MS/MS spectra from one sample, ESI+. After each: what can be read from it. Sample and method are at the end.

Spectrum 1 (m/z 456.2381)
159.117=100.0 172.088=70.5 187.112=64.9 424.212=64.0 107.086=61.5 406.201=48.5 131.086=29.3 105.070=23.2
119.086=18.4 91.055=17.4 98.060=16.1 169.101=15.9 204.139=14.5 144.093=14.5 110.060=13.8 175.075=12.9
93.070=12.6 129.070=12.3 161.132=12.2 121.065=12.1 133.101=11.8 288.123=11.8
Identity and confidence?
Ion formula probably C26H34NO6+. Confidence 0.79. tR 9.0 min.
Fragment ions: 424.212 C25H30NO5+ (loss of CH4O); 406.201 C25H28NO4+ (loss of CH6O2); 288.123 C16H18NO4+; 204.139 C13H18NO+; 187.112 C13H15O+; 175.075 C11H11O2+; 172.088 C12H12O+•; 169.101 C13H13+; 161.132 C12H17+; 159.117 C12H15+; 144.093 C11H12+•; 133.101 C10H13+; 131.086 C10H11+; 129.070 C10H9+; 121.065 C8H9O+; 119.086 C9H11+; 110.060 C6H8NO+; 107.086 C8H11+; 105.070 C8H9+; 98.060 C5H8NO+; 93.070 C7H9+; 91.055 C7H7+

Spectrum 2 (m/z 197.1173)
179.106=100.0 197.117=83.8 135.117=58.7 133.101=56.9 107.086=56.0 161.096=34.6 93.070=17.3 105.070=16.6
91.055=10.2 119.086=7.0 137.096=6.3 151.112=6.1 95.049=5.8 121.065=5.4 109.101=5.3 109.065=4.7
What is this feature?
Putatively Loliolide (C11H16O3, [M+H]+): CC1(C)CC(O)CC2(C)OC(=O)C=C12. Compound class: Organoheterocyclic compounds > Benzofurans. tR 9.1 min.
Fragment ions: 197.117 precursor; 179.106 C11H15O2+ (loss of H2O); 161.096 C11H13O+ (loss of 2 H2O); 151.112 C10H15O+ (loss of CH2O2); 137.096 C9H13O+ (loss of C2H4O2); 135.117 C10H15+ (loss of CH2O3); 133.101 C10H13+ (loss of CH2O2 + H2O); 121.065 C8H9O+ (loss of C3H8O2); 119.086 C9H11+ (loss of C2H6O3); 109.101 C8H13+ (loss of C3H4O3); 109.065 C7H9O+ (loss of C4H8O2); 107.086 C8H11+ (loss of C3H6O3); 105.070 C8H9+ (loss of C3H8O3); 95.049 C6H7O+; 93.070 C7H9+; 91.055 C7H7+

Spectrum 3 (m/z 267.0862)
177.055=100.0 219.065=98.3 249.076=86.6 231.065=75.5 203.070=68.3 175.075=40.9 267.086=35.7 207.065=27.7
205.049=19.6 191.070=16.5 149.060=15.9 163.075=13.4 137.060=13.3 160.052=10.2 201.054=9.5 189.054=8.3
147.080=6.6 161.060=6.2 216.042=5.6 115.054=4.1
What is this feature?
The ion is C13H15O6+. Confidence 1.00. tR 9.3 min.
Fragment ions: 267.086 precursor; 249.076 C13H13O5+ (loss of H2O); 231.065 C13H11O4+ (loss of 2 H2O); 219.065 C12H11O4+ (loss of CH4O2); 207.065 C11H11O4+ (loss of C2H4O2); 205.049 C11H9O4+ (loss of C2H6O2); 203.070 C12H11O3+ (loss of CH2O2 + H2O); 201.054 C12H9O3+ (loss of CH6O3); 191.070 C11H11O3+ (loss of C2H4O3); 189.054 C11H9O3+ (loss of C2H6O3); 177.055 C10H9O3+ (loss of C3H6O3); 175.075 C11H11O2+ (loss of C2H4O4); 163.075 C10H11O2+; 161.060 C10H9O2+; 160.052 C10H8O2+•; 149.060 C9H9O2+; 147.080 C10H11O+; 137.060 C8H9O2+; 115.054 C9H7+

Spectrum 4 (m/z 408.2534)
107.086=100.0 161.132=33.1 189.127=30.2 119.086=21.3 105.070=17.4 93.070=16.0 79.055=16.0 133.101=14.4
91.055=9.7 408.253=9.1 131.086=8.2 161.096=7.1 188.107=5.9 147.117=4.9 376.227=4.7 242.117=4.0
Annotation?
The ion is C26H34NO3+. Confidence 0.98. tR 9.4 min.
Fragment ions: 408.253 precursor; 376.227 C25H30NO2+ (loss of CH4O); 242.117 C15H16NO2+; 189.127 C13H17O+; 188.107 C12H14NO+; 161.132 C12H17+; 161.096 C11H13O+; 147.117 C11H15+; 133.101 C10H13+; 131.086 C10H11+; 119.086 C9H11+; 107.086 C8H11+; 105.070 C8H9+; 93.070 C7H9+; 91.055 C7H7+; 79.055 C6H7+

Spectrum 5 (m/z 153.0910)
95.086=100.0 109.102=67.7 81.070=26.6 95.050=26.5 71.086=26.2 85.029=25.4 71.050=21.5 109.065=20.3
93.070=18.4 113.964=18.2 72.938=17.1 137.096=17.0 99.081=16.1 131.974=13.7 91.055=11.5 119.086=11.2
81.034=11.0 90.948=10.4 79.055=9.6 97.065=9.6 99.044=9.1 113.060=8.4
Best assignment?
The ion is C9H13O2+. Confidence 1.00. tR 9.1 min.
Fragment ions: 113.060 C6H9O2+ (loss of C3H4); 109.102 C8H13+ (loss of CO2); 109.065 C7H9O+ (loss of C2H4O); 99.081 C6H11O+ (loss of C3H2O); 99.044 C5H7O2+ (loss of C4H6); 97.065 C6H9O+ (loss of C3H4O); 95.086 C7H11+ (loss of C2H2O2); 95.050 C6H7O+ (loss of C3H6O); 93.070 C7H9+ (loss of C2H4O2); 91.055 C7H7+ (loss of C2H6O2); 85.029 C4H5O2+ (loss of C5H8); 81.070 C6H9+ (loss of C3H4O2); 81.034 C5H5O+ (loss of C4H8O); 79.055 C6H7+ (loss of C3H6O2); 71.086 C5H11+ (loss of C4H2O2); 71.050 C4H7O+ (loss of C5H6O)

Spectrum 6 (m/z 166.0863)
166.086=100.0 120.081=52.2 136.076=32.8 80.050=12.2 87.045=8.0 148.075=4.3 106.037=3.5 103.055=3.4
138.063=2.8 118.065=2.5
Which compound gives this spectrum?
The ion is C9H12NO2+. Confidence 0.99. tR 9.2 min.
Fragment ions: 166.086 precursor; 148.075 C9H10NO+ (loss of H2O); 136.076 C8H10NO+ (loss of CH2O); 120.081 C8H10N+ (loss of CH2O2); 118.065 C8H8N+ (loss of CH4O2); 103.055 C8H7+ (loss of CH5NO2); 87.045 C4H7O2+ (loss of C5H5N); 80.050 C5H6N+ (loss of C4H6O2)

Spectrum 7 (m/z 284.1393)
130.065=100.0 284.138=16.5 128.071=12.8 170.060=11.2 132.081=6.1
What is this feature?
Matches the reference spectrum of cyclo(L-Trp-L-Pro). Formula C16H17N3O2, ion [M+H]+, structure O=C1NC(Cc2c[nH]c3ccccc23)C(=O)N2CCCC12. Regioisomers cannot be ruled out by MS2. Class: Organic acids and derivatives > Carboxylic acids and derivatives. tR 9.1 min.
Fragment ions: 284.138 precursor; 170.060 C11H8NO+; 132.081 C9H10N+; 130.065 C9H8N+ indolylmethyl (quinolinium)

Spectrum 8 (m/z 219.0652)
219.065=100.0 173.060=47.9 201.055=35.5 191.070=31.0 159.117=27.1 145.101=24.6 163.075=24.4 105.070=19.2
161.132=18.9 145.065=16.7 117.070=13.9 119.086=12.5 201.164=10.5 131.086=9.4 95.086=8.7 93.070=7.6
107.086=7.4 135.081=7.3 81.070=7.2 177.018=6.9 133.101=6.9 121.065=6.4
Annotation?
Likely formula C12H10O4 ([M+H]+, ion C12H11O4+). Confidence 0.84. tR 9.1 min.
Chance of each structure for C12H10O4 [M+H]+: Orthosporinin, CC=Cc1cc2cc(O)cc(O)c2c(=O)o1 11%; other 89%
Fragment ions: 219.065 precursor; 201.055 C12H9O3+ (loss of H2O); 191.070 C11H11O3+ (loss of CO); 177.018 C9H5O4+ (loss of C3H6); 173.060 C11H9O2+ (loss of CH2O2); 163.075 C10H11O2+ (loss of C2O2); 145.065 C10H9O+ (loss of C2H2O3); 135.081 C9H11O+ (loss of C3O3); 131.086 C10H11+ (loss of C2O4); 121.065 C8H9O+ (loss of C4H2O3); 119.086 C9H11+ (loss of C3O4); 117.070 C9H9+; 105.070 C8H9+

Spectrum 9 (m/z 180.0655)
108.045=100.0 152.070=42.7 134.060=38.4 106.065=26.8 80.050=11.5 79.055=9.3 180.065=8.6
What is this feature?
The ion is C9H10NO3+. Confidence 1.00. tR 9.2 min.
Chance of each structure: 2-[2-formyl-5-(hydroxymethyl)pyrrol-1-yl]propanoic acid, CC(C(=O)O)n1c(C=O)ccc1CO as [M+H-H2O]+ (in silico) 17%; CC1C(=O)OCc2ccc(C=O)n21 as [M+H]+ 4%; other 79%
Fragment ions: 180.065 precursor; 152.070 C8H10NO2+ (loss of CO); 134.060 C8H8NO+ (loss of CH2O2); 108.045 C6H6NO+ (loss of C3H4O2); 106.065 C7H8N+ (loss of C2H2O3); 80.050 C5H6N+; 79.055 C6H7+

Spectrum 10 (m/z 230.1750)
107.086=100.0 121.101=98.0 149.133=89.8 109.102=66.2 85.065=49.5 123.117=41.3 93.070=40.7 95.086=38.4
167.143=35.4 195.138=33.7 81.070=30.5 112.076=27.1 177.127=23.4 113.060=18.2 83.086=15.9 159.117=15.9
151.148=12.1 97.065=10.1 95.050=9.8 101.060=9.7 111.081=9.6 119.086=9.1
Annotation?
The ion is C12H24NO3+. Confidence 1.00. tR 8.9 min.
Fragment ions: 195.138 C12H19O2+ (loss of H2O + NH3); 177.127 C12H17O+ (loss of 2 H2O + NH3); 167.143 C11H19O+ (loss of CH5NO2); 159.117 C12H15+ (loss of H9NO3); 151.148 C11H19+ (loss of CH5NO3); 149.133 C11H17+ (loss of CH7NO3); 123.117 C9H15+; 121.101 C9H13+; 119.086 C9H11+; 113.060 C6H9O2+; 111.081 C7H11O+; 109.102 C8H13+; 107.086 C8H11+; 101.060 C5H9O2+; 97.065 C6H9O+; 95.086 C7H11+; 95.050 C6H7O+; 93.070 C7H9+; 85.065 C5H9O+; 83.086 C6H11+; 81.070 C6H9+

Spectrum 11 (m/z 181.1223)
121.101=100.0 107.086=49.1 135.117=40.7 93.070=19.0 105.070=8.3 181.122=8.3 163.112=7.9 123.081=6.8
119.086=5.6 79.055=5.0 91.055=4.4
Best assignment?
Level 3: C11H16O2 | [M+H]+ | Dihydroactinidiolide or isomer | CC1(C)CCCC2(C)OC(=O)C=C12. (Benzofurans). tR 9.3 min.
Fragment ions: 181.122 precursor; 163.112 C11H15O+ (loss of H2O); 135.117 C10H15+ (loss of CH2O2); 123.081 C8H11O+ (loss of C3H6O); 121.101 C9H13+ (loss of C2H4O2); 119.086 C9H11+ (loss of C2H6O2); 107.086 C8H11+ (loss of C3H6O2); 105.070 C8H9+ (loss of C3H8O2); 93.070 C7H9+ (loss of C4H8O2); 91.055 C7H7+ (loss of C4H10O2); 79.055 C6H7+

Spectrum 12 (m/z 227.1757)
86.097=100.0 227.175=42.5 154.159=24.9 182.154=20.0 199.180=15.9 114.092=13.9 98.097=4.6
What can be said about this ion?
The ion is C12H23N2O2+. Class: Carboxylic acids and derivatives. Confidence 1.00. tR 9.4 min.
Fragment ions: 227.175 precursor; 199.180 C11H23N2O+ (loss of CO); 182.154 C11H20NO+ (loss of CH3NO); 154.159 C10H20N+ (loss of C2H3NO2); 114.092 C6H12NO+; 98.097 C6H12N+; 86.097 C5H12N+

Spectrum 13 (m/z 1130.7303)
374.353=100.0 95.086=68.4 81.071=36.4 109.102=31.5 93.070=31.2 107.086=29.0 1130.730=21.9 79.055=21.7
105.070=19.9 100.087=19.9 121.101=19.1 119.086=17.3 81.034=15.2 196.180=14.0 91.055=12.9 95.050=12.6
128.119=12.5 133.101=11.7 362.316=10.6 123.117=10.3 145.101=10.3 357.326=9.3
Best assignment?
Likely formula C58H103N3O18 ([M+H]+, ion C58H104N3O18+). Class: Macrolides and analogues. Confidence 0.96. tR 9.2 min.
Fragment ions: 1130.730 precursor; 374.353 C24H44N3+; 357.326 C24H41N2+; 196.180 C11H22N3+; 145.101 C11H13+; 133.101 C10H13+; 128.119 C6H14N3+; 123.117 C9H15+; 121.101 C9H13+; 119.086 C9H11+; 109.102 C8H13+; 107.086 C8H11+; 105.070 C8H9+; 100.087 C4H10N3+; 95.086 C7H11+; 95.050 C6H7O+; 93.070 C7H9+; 91.055 C7H7+; 81.071 C6H9+; 81.034 C5H5O+; 79.055 C6H7+

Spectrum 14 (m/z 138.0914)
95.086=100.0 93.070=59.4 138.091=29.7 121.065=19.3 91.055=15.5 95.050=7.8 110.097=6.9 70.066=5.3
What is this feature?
The ion is C8H12NO+. Confidence 1.00. tR 9.4 min.
Fragment ions: 138.091 precursor; 121.065 C8H9O+ (loss of NH3); 110.097 C7H12N+ (loss of CO); 95.086 C7H11+ (loss of HNCO); 95.050 C6H7O+ (loss of C2H5N); 93.070 C7H9+ (loss of CH3NO); 91.055 C7H7+ (loss of CH5NO); 70.066 C4H8N+ (loss of C4H4O)

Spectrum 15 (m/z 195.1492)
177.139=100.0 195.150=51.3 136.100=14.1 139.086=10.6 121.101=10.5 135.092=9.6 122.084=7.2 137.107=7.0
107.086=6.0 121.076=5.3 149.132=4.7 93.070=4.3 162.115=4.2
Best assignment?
The ion is C11H19N2O+. Confidence 0.99. tR 8.8 min.
Fragment ions: 195.150 precursor; 177.139 C11H17N2+ (loss of H2O); 139.086 C7H11N2O+ (loss of C4H8); 137.107 C8H13N2+ (loss of C3H6O); 136.100 C8H12N2+•; 135.092 C8H11N2+ (loss of C3H8O); 121.101 C9H13+ (loss of C2H6N2O); 121.076 C7H9N2+ (loss of C4H10O); 107.086 C8H11+ (loss of C3H8N2O); 93.070 C7H9+

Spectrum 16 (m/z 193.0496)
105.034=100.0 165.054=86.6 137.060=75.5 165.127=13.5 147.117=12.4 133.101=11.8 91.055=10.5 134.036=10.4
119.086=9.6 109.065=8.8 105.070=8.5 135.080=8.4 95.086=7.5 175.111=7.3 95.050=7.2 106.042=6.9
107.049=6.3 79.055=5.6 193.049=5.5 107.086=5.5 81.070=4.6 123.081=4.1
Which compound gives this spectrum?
The ion is C10H9O4+. Confidence 1.00. tR 9.1 min.
Fragment ions: 193.049 precursor; 165.054 C9H9O3+ (loss of CO); 137.060 C8H9O2+ (loss of C2O2); 134.036 C8H6O2+•; 109.065 C7H9O+ (loss of C3O3); 107.049 C7H7O+ (loss of C3H2O3); 105.070 C8H9+ (loss of C2O4); 105.034 C7H5O+ (loss of C3H4O3); 95.050 C6H7O+ (loss of C4H2O3); 91.055 C7H7+; 79.055 C6H7+

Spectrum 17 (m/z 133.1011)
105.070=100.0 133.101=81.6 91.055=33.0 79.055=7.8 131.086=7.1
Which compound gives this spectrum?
The ion is C10H13+. Confidence 1.00. tR 9.4 min.
Fragment ions: 133.101 precursor; 105.070 C8H9+ (loss of C2H4); 91.055 C7H7+ (loss of C3H6); 79.055 C6H7+ (loss of C4H6)

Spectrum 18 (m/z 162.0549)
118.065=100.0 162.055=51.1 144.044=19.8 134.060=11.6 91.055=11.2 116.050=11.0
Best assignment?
[M+H]+ of Indole-3-carboxylic acid (C9H7NO2); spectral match. O=C(O)c1c[nH]c2ccccc12. (Organoheterocyclic compounds > Indoles and derivatives). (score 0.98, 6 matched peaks). tR 9.1 min.
Fragment ions: 162.055 precursor; 144.044 C9H6NO+ (loss of H2O); 134.060 C8H8NO+ (loss of CO); 118.065 C8H8N+ (loss of CO2); 116.050 C8H6N+ (loss of CH2O2); 91.055 C7H7+ (loss of C2HNO2)

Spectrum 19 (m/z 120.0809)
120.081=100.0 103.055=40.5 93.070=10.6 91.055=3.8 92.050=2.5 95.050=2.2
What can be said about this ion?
The ion is C8H10N+. Confidence 1.00. tR 9.4 min.
Fragment ions: 120.081 precursor; 103.055 C8H7+ (loss of NH3); 93.070 C7H9+ (loss of HCN); 92.050 C6H6N+ (loss of C2H4); 91.055 C7H7+ (loss of CH3N)

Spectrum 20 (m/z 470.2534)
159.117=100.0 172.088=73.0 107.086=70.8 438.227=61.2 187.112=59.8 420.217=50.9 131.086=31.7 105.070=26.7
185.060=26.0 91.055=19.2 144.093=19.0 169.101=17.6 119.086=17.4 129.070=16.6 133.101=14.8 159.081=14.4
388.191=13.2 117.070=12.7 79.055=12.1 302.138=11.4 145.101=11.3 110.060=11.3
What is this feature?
The ion is C27H36NO6+. Confidence 0.96. tR 9.3 min.
Fragment ions: 438.227 C26H32NO5+ (loss of CH4O); 420.217 C26H30NO4+ (loss of CH6O2); 388.191 C25H26NO3+ (loss of C2H10O3); 187.112 C13H15O+; 185.060 C12H9O2+; 172.088 C12H12O+•; 169.101 C13H13+; 159.117 C12H15+; 159.081 C11H11O+; 145.101 C11H13+; 144.093 C11H12+•; 133.101 C10H13+; 131.086 C10H11+; 129.070 C10H9+; 119.086 C9H11+; 117.070 C9H9+; 110.060 C6H8NO+; 107.086 C8H11+; 105.070 C8H9+; 91.055 C7H7+; 79.055 C6H7+

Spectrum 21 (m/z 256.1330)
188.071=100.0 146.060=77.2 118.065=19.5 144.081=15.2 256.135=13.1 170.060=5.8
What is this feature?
The ion is C16H18NO2+. Confidence 0.99. tR 8.9 min.
Fragment ions: 256.135 precursor; 188.071 C11H10NO2+ (loss of C5H8); 170.060 C11H8NO+ (loss of C5H10O); 146.060 C9H8NO+; 144.081 C10H10N+; 118.065 C8H8N+

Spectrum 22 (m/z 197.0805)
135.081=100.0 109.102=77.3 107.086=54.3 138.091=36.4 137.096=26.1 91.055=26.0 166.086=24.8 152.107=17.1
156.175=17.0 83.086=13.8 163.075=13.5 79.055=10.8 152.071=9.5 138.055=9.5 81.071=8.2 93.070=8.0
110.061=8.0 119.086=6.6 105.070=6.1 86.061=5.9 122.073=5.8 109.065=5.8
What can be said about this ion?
The ion is C10H13O4+. Confidence 0.99. tR 8.8 min.
Chance of each structure for C10H12O4 [M+H]+: Cantharidin, CC12C(=O)OC(=O)C1(C)C1CCC2O1 21%; other 79%
Fragment ions: 135.081 C9H11O+ (loss of CH2O3); 119.086 C9H11+ (loss of CH2O4); 109.102 C8H13+ (loss of C2O4); 109.065 C7H9O+ (loss of C3H4O3); 107.086 C8H11+ (loss of C2H2O4); 105.070 C8H9+ (loss of C2H4O4); 93.070 C7H9+; 91.055 C7H7+; 83.086 C6H11+; 81.071 C6H9+; 79.055 C6H7+

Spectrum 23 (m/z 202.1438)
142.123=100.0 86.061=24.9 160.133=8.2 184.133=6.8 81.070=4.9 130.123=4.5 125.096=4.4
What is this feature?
Likely formula C10H19NO3 ([M+H]+, ion C10H20NO3+). Confidence 0.86. tR 8.9 min.
Fragment ions: 184.133 C10H18NO2+ (loss of H2O); 160.133 C8H18NO2+ (loss of C2H2O); 142.123 C8H16NO+ (loss of C2H4O2); 130.123 C7H16NO+ (loss of C3H4O2); 125.096 C8H13O+ (loss of C2H7NO2); 86.061 C4H8NO+; 81.070 C6H9+

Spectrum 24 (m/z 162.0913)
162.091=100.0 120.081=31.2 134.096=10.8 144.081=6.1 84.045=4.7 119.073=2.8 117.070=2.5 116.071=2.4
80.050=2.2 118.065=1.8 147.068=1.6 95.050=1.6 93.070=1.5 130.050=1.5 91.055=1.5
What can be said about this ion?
The ion is C10H12NO+. Confidence 1.00. tR 8.9 min.
Fragment ions: 162.091 precursor; 144.081 C10H10N+ (loss of H2O); 134.096 C9H12N+ (loss of CO); 120.081 C8H10N+ (loss of C2H2O); 118.065 C8H8N+ (loss of C2H4O); 117.070 C9H9+ (loss of CH3NO); 95.050 C6H7O+ (loss of C4H5N); 93.070 C7H9+ (loss of C3H3NO); 91.055 C7H7+ (loss of C3H5NO); 84.045 C4H6NO+ (loss of C6H6); 80.050 C5H6N+ (loss of C5H6O)

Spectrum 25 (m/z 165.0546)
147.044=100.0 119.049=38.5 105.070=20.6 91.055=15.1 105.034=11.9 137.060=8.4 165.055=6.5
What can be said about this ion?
The ion is C9H9O3+. Confidence 1.00. tR 8.9 min.
Fragment ions: 165.055 precursor; 147.044 C9H7O2+ (loss of H2O); 137.060 C8H9O2+ (loss of CO); 119.049 C8H7O+ (loss of CH2O2); 105.034 C7H5O+ (loss of C2H4O2); 91.055 C7H7+ (loss of C2H2O3)

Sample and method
Source given for the study: Streptomyces
Instrument: Q Exactive
Extract: methanol
Project: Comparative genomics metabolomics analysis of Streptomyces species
